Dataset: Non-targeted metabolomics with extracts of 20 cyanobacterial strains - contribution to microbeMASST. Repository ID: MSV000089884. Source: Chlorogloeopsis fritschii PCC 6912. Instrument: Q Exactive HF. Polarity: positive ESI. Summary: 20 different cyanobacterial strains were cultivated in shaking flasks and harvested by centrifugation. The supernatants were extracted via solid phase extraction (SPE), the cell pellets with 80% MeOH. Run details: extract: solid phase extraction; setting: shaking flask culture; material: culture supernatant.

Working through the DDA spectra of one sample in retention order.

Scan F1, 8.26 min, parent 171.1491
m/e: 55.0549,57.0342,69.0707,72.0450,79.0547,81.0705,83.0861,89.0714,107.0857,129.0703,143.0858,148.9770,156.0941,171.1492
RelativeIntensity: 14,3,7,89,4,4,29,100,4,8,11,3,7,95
ann: C4H7+,-,C5H9+,C3H6NO+,C6H7+,-,C6H11+,C3H9N2O+,-,-,-,-,-,C9H19N2O+ (precursor)
What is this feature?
Likely formula C9H18N2O ([M+H]+, ion C9H19N2O+).
Ranked candidates for C9H18N2O [M+H]+: 3-Cyclohexyl-1,1-dimethylurea, CN(C)C(=O)NC1CCCCC1 0.49; something else 0.51

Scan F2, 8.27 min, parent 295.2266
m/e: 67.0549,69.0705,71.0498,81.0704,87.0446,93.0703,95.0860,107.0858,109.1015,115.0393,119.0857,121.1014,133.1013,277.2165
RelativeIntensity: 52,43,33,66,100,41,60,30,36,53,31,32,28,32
ann: C5H7+,C5H9+,C4H7O+,C6H9+,C4H7O2+,C7H9+,C7H11+,C8H11+,C8H13+,C5H7O3+,C9H11+,C9H13+,C10H13+,C18H29O2+
Annotation?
The ion is C18H31O3+.

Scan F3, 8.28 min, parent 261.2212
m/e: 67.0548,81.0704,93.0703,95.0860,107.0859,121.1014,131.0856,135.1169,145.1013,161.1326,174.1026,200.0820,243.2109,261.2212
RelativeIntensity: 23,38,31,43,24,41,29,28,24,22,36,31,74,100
ann: C5H7+,C6H9+,C7H9+,C7H11+,C8H11+,C9H13+,C10H11+,C10H15+,C11H13+,C12H17+,-,-,C18H27+,C18H29O+ (precursor)
Which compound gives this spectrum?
The ion is C18H29O+. Class: Fatty Acyls.

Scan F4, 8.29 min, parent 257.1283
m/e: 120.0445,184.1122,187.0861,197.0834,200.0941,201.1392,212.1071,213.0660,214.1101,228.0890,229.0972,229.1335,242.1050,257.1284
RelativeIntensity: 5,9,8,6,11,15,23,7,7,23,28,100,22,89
ann: C7H6NO+,C13H14N+,C11H11N2O+,-,C12H12N2O+•,C13H17N2+,C14H14NO+,C12H9N2O2+,-,C13H12N2O2+•,C13H13N2O2+,C14H17N2O+,C14H14N2O2+•,C15H17N2O2+ (precursor)
What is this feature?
The ion is C15H17N2O2+. Possibly formed in the source.

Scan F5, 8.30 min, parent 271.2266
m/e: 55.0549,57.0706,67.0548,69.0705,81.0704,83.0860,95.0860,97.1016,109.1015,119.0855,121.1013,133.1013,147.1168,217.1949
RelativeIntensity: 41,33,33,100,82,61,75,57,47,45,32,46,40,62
ann: C4H7+,C4H9+,C5H7+,C5H9+,C6H9+,C6H11+,C7H11+,C7H13+,C8H13+,C9H11+,C9H13+,C10H13+,C11H15+,C16H25+
Identity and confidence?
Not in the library, but it fragments like Nephrosteranic acid (CCCCCCCCCCCC1OC(=O)C(C)C1C(=O)O) offset by -27.9949 = -CO. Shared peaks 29, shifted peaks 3. That gives C16H30O3 ([M+H]+). The scaffold is a hypothesis.

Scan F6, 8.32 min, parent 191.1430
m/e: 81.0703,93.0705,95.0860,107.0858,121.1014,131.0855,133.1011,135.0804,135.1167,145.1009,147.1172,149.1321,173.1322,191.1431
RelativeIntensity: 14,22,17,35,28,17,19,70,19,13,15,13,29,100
ann: C6H9+,C7H9+,C7H11+,C8H11+,C9H13+,C10H11+,C10H13+,C9H11O+,C10H15+,C11H13+,C11H15+,C11H17+,C13H17+,C13H19O+ (precursor)
Best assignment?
The ion is C13H19O+.

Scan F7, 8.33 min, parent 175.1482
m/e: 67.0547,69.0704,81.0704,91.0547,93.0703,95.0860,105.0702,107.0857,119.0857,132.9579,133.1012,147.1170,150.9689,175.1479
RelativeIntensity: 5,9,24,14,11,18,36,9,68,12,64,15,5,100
ann: C5H7+,C5H9+,C6H9+,C7H7+,C7H9+,C7H11+,C8H9+,C8H11+,C9H11+,-,C10H13+,C11H15+,-,C13H19+ (precursor)
What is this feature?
The ion is C13H19+.
Ranked candidates for C13H20O [M+H-H2O]+: 2,5,5-trimethyl-1,3,6,7-tetrahydronaphthalen-2-ol, CC1(O)CC=C2C(=CCCC2(C)C)C1 0.12; CC1=CC2=CC(O)CC(C)(C)C2CC1 (in silico) 0.03; something else 0.85

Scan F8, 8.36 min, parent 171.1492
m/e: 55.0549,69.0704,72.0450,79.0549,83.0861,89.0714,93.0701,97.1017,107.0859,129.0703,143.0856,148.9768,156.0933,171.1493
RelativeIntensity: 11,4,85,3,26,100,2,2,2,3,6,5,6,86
ann: C4H7+,-,C3H6NO+,-,C6H11+,C3H9N2O+,-,-,-,-,-,-,-,C9H19N2O+ (precursor)
Identity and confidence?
Likely formula C9H18N2O ([M+H]+, ion C9H19N2O+).
Ranked candidates for C9H18N2O [M+H]+: 3-Cyclohexyl-1,1-dimethylurea, CN(C)C(=O)NC1CCCCC1 0.49; something else 0.51

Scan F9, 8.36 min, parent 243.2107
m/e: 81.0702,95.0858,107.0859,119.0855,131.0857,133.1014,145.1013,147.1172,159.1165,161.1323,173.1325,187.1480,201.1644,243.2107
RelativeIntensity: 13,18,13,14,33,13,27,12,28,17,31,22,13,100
ann: C6H9+,C7H11+,C8H11+,C9H11+,C10H11+,C10H13+,C11H13+,C11H15+,C12H15+,C12H17+,C13H17+,C14H19+,C15H21+,C18H27+ (precursor)
Best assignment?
The ion is C18H27+.
Ranked candidates for C18H28O [M+H-H2O]+: CCC=CCC=CCC=CC=CC(O)CC=CCC (in silico) 0.04; CCC=CCC=CC=CC(O)CC=CCC=CCC (in silico) 0.03; CCC=CCC=CCC=CCC=CC=CC(O)CC (in silico) 0.03; something else 0.90

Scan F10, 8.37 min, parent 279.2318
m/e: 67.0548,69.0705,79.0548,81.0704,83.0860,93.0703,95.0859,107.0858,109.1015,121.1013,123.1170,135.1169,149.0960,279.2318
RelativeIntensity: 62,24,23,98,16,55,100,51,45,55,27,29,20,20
ann: C5H7+,C5H9+,C6H7+,C6H9+,C6H11+,C7H9+,C7H11+,C8H11+,C8H13+,C9H13+,C9H15+,C10H15+,C10H13O+,C18H31O2+ (precursor)
Best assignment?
The ion is C18H31O2+. Class: Fatty Acyls.

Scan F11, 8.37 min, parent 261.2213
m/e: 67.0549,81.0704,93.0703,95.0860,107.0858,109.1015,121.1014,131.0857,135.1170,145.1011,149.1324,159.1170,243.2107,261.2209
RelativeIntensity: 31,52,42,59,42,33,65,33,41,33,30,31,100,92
ann: C5H7+,C6H9+,C7H9+,C7H11+,C8H11+,C8H13+,C9H13+,C10H11+,C10H15+,C11H13+,C11H17+,C12H15+,C18H27+,C18H29O+ (precursor)
Best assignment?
The ion is C18H29O+. Class: Fatty Acyls.

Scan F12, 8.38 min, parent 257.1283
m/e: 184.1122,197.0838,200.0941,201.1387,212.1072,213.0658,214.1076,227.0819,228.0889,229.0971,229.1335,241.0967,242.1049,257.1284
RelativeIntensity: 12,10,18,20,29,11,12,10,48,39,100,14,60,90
ann: C13H14N+,C13H11NO+•,C12H12N2O+•,C13H17N2+,C14H14NO+,C12H9N2O2+,-,C13H11N2O2+,-,C13H13N2O2+,C14H17N2O+,-,C14H14N2O2+•,C15H17N2O2+ (precursor)
What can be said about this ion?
The ion is C15H17N2O2+. Possibly formed in the source.

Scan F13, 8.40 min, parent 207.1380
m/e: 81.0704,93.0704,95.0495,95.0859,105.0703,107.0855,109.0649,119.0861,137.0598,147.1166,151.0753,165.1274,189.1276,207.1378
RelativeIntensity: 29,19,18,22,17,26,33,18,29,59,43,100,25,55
ann: C6H9+,C7H9+,C6H7O+,C7H11+,C8H9+,C8H11+,C7H9O+,C9H11+,C8H9O2+,C11H15+,C9H11O2+,C11H17O+,C13H17O+,C13H19O2+ (precursor)
Identity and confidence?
The ion is C13H19O2+.
Ranked candidates for C13H18O2 [M+H]+: 4-Oxo-b-ionone, CC(=O)C=CC1=C(C)C(=O)CCC1(C)C 0.11; 3,5,5-trimethyl-4-[(E)-3-oxobut-1-enyl]cyclohex-2-en-1-one, CC(=O)C=CC1C(C)=CC(=O)CC1(C)C 0.06; something else 0.83

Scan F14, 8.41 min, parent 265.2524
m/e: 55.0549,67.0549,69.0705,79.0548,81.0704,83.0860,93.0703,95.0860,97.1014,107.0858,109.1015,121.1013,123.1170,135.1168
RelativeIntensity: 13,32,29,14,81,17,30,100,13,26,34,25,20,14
ann: C4H7+,C5H7+,C5H9+,C6H7+,C6H9+,C6H11+,C7H9+,C7H11+,C7H13+,C8H11+,C8H13+,C9H13+,C9H15+,C10H15+
What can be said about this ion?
The ion is C18H33O+.

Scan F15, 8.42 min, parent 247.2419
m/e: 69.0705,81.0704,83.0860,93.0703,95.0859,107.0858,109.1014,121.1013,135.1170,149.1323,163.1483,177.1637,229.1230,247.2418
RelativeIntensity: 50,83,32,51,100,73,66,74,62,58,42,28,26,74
ann: C5H9+,C6H9+,C6H11+,C7H9+,C7H11+,C8H11+,C8H13+,C9H13+,C10H15+,C11H17+,C12H19+,C13H21+,-,C18H31+ (precursor)
Annotation?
The ion is C18H31+.

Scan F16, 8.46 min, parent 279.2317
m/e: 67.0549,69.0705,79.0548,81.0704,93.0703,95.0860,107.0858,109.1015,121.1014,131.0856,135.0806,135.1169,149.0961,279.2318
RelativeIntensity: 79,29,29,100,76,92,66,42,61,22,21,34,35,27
ann: C5H7+,C5H9+,C6H7+,C6H9+,C7H9+,C7H11+,C8H11+,C8H13+,C9H13+,C10H11+,C9H11O+,C10H15+,C10H13O+,C18H31O2+ (precursor)
What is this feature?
The ion is C18H31O2+. Class: Fatty Acyls.

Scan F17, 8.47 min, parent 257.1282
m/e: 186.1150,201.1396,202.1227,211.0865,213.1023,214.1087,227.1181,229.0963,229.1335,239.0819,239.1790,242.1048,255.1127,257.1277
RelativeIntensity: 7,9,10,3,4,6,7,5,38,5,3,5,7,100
ann: C12H14N2+•,C13H17N2+,C13H16NO+,C13H11N2O+,C13H13N2O+,-,C14H15N2O+,-,C14H17N2O+,-,-,C14H14N2O2+•,-,C15H17N2O2+ (precursor)
What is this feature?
The ion is C15H17N2O2+. Possibly formed in the source.

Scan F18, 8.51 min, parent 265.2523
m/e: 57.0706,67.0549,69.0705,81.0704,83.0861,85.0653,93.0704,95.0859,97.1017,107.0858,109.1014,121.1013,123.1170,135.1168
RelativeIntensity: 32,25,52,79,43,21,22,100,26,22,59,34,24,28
ann: C4H9+,C5H7+,C5H9+,C6H9+,C6H11+,C5H9O+,C7H9+,C7H11+,C7H13+,C8H11+,C8H13+,C9H13+,C9H15+,C10H15+
Annotation?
FA 18:1, C18H34O2, [M+H-H2O]+ (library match). The chain is known only by its carbons and double bonds.

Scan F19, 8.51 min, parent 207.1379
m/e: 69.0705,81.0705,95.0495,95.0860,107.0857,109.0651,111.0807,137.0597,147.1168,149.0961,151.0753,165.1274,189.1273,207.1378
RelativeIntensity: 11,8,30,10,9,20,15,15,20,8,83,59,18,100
ann: C5H9+,C6H9+,C6H7O+,C7H11+,C8H11+,C7H9O+,C7H11O+,C8H9O2+,C11H15+,C10H13O+,C9H11O2+,C11H17O+,C13H17O+,C13H19O2+ (precursor)
Which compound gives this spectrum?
The ion is C13H19O2+.

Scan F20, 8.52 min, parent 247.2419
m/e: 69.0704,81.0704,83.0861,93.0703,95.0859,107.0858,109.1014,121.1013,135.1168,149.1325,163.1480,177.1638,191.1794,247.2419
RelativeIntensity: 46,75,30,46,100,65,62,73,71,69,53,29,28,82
ann: C5H9+,C6H9+,C6H11+,C7H9+,C7H11+,C8H11+,C8H13+,C9H13+,C10H15+,C11H17+,C12H19+,C13H21+,C14H23+,C18H31+ (precursor)
Best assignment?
The ion is C18H31+.

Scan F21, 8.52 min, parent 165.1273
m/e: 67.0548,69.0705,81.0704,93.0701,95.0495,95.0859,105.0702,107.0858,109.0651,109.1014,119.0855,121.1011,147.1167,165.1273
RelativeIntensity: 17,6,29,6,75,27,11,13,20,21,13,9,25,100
ann: C5H7+,C5H9+,C6H9+,C7H9+,C6H7O+,C7H11+,C8H9+,C8H11+,C7H9O+,C8H13+,C9H11+,C9H13+,C11H15+,C11H17O+ (precursor)
What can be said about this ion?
The ion is C11H17O+.

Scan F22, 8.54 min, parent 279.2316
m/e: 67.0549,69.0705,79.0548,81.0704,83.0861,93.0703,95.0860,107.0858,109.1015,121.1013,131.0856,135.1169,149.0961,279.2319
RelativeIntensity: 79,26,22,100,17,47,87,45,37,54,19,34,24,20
ann: C5H7+,C5H9+,C6H7+,C6H9+,C6H11+,C7H9+,C7H11+,C8H11+,C8H13+,C9H13+,C10H11+,C10H15+,C10H13O+,C18H31O2+ (precursor)
Best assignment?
The ion is C18H31O2+. Class: Fatty Acyls.

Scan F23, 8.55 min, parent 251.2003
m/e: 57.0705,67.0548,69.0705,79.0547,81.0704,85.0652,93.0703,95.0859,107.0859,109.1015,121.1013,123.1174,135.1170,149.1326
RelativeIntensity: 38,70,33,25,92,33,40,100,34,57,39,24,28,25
ann: C4H9+,C5H7+,C5H9+,C6H7+,C6H9+,C5H9O+,C7H9+,C7H11+,C8H11+,C8H13+,C9H13+,C9H15+,C10H15+,C11H17+
Which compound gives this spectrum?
The ion is C16H27O2+.

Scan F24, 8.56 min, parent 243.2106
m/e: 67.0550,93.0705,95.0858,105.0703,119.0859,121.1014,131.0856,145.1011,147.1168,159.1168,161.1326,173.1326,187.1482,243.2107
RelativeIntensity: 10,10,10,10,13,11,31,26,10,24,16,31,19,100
ann: C5H7+,C7H9+,C7H11+,C8H9+,C9H11+,C9H13+,C10H11+,C11H13+,C11H15+,C12H15+,C12H17+,C13H17+,C14H19+,C18H27+ (precursor)
Best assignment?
The ion is C18H27+.
Ranked candidates for C18H28O [M+H-H2O]+: CCC=CCC=CCC=CC=CC(O)CC=CCC (in silico) 0.04; CCC=CCC=CC=CC(O)CC=CCC=CCC (in silico) 0.03; CCC=CCC=CCC=CCC=CC=CC(O)CC (in silico) 0.03; something else 0.90

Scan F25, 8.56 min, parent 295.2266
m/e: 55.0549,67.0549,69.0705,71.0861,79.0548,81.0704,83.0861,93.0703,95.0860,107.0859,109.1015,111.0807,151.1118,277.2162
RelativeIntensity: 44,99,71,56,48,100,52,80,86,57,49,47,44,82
ann: C4H7+,C5H7+,C5H9+,C5H11+,C6H7+,C6H9+,C6H11+,C7H9+,C7H11+,C8H11+,C8H13+,C7H11O+,C10H15O+,C18H29O2+
Annotation?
The ion is C18H31O3+.

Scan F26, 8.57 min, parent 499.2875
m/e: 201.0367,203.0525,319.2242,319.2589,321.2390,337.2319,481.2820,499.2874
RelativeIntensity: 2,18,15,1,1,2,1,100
ann: C6H10NaO6+,C6H12NaO6+,-,-,-,-,-,C24H44NaO9+ (precursor)
Identity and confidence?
Likely formula C24H44O9 ([M+Na]+, ion C24H44NaO9+). Class: Fatty Acyls.

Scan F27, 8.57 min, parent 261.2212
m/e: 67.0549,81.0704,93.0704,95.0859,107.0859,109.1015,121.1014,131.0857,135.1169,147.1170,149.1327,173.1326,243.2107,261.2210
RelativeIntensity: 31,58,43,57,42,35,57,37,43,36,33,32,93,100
ann: C5H7+,C6H9+,C7H9+,C7H11+,C8H11+,C8H13+,C9H13+,C10H11+,C10H15+,C11H15+,C11H17+,C13H17+,C18H27+,C18H29O+ (precursor)
What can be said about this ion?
The ion is C18H29O+. Class: Fatty Acyls.

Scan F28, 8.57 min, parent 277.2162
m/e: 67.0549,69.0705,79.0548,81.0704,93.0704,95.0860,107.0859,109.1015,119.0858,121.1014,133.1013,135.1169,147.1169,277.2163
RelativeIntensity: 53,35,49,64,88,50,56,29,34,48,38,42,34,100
ann: C5H7+,C5H9+,C6H7+,C6H9+,C7H9+,C7H11+,C8H11+,C8H13+,C9H11+,C9H13+,C10H13+,C10H15+,C11H15+,C18H29O2+ (precursor)
Identity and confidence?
The ion is C18H29O2+.

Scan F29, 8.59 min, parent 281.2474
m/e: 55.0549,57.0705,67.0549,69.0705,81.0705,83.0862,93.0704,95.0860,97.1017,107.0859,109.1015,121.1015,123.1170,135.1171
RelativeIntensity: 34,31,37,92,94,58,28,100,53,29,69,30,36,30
ann: C4H7+,C4H9+,C5H7+,C5H9+,C6H9+,C6H11+,C7H9+,C7H11+,C7H13+,C8H11+,C8H13+,C9H13+,C9H15+,C10H15+
What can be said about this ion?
The ion is C18H33O2+. Class: Fatty Acyls.

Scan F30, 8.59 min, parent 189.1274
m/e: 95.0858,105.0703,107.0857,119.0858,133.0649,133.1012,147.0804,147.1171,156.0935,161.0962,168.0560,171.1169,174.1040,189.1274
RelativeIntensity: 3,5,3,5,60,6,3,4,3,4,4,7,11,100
ann: C7H11+,C8H9+,C8H11+,C9H11+,C9H9O+,C10H13+,C10H11O+,C11H15+,-,C11H13O+,-,C13H15+,C12H14O+•,C13H17O+ (precursor)
Identity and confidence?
The ion is C13H17O+.

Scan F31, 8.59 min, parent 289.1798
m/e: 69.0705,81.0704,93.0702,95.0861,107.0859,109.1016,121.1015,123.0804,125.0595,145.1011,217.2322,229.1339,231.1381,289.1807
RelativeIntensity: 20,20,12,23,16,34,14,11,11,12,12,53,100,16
ann: C5H9+,C6H9+,C7H9+,C7H11+,C8H11+,C8H13+,C9H13+,C8H11O+,C7H9O2+,C11H13+,-,-,C15H19O2+,C18H25O3+ (precursor)
Annotation?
The ion is C18H25O3+.

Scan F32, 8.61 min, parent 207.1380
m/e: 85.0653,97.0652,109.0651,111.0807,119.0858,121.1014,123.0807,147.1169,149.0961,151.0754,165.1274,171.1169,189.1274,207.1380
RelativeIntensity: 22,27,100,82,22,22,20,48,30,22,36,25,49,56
ann: C5H9O+,C6H9O+,C7H9O+,C7H11O+,C9H11+,C9H13+,C8H11O+,C11H15+,C10H13O+,C9H11O2+,C11H17O+,C13H15+,C13H17O+,C13H19O2+ (precursor)
What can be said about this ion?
The ion is C13H19O2+.

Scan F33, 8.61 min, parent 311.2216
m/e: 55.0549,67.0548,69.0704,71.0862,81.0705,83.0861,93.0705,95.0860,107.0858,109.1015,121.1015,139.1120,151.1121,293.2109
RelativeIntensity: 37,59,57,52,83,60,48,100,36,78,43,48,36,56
ann: C4H7+,C5H7+,C5H9+,C5H11+,C6H9+,C6H11+,C7H9+,C7H11+,C8H11+,C8H13+,C9H13+,C9H15O+,C10H15O+,-
What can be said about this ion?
The ion is C18H31O4+.
